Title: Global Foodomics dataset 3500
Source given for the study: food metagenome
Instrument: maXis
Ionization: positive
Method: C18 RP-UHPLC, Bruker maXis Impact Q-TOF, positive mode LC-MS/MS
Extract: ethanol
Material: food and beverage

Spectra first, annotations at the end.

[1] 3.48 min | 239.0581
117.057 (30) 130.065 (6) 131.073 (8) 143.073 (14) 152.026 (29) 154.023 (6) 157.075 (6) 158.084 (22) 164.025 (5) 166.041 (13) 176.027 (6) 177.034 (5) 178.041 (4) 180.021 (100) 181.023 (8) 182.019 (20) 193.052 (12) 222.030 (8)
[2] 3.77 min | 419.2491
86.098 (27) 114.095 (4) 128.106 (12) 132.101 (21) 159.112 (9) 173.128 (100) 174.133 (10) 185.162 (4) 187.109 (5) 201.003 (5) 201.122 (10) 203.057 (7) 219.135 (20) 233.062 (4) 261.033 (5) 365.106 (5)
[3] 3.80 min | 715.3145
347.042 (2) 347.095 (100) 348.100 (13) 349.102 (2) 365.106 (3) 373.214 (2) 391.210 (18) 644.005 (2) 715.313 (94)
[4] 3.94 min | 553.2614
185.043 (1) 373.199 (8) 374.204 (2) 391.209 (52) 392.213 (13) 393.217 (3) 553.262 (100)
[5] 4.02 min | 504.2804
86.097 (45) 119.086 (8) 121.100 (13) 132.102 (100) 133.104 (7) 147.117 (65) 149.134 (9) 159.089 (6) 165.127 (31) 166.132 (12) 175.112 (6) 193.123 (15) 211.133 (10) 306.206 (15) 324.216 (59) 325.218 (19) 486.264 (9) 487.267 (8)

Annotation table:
1 (239.0581): Likely formula C11H11ClN2O2 ([M+H]+, ion C11H12ClN2O2+). (p = 1.00).
Structure candidates for C11H11ClN2O2 [M+H]+, most likely first: NC(Cc1c[nH]c2cc(Cl)ccc12)C(=O)O: 0.21; NC(Cc1c[nH]c2c(Cl)cccc12)C(=O)O: 0.17; 2-amino-3-(4-chloro-1H-indol-3-yl)propanoic acid, NC(Cc1c[nH]c2cccc(Cl)c12)C(=O)O: 0.10; 5-chloro-dl-tryptophan, NC(Cc1c[nH]c2ccc(Cl)cc12)C(=O)O: 0.05; something else: 0.47
2 (419.2491): Likely formula C18H34N4O7 ([M+H]+, ion C18H35N4O7+). Likely class: Polypeptides.
Structure candidates for C18H34N4O7 [M+H]+, most likely first: CC(C)CC(NC(=O)C(CO)NC(=O)C(CC(C)C)NC(=O)C(N)CO)C(=O)O (in silico): 0.04; CCC(C)C(NC(=O)C(N)CO)C(=O)NC(CO)C(=O)NC(CC(C)C)C(=O)O (in silico): 0.03; CCC(C)C(NC(=O)C(CO)NC(=O)C(NC(=O)C(N)CO)C(C)CC)C(=O)O (in silico): 0.03; something else: 0.90
3 (715.3145): Likely formula C32H52O16 ([M+Na]+, ion C32H52NaO16+). Likely class: Prenol lipids. (p = 0.97)
4 (553.2614): Likely formula C26H42O11 ([M+Na]+, ion C26H42NaO11+). (p = 0.99)
5 (504.2804): Likely formula C24H41NO10 ([M+H]+, ion C24H42NO10+).
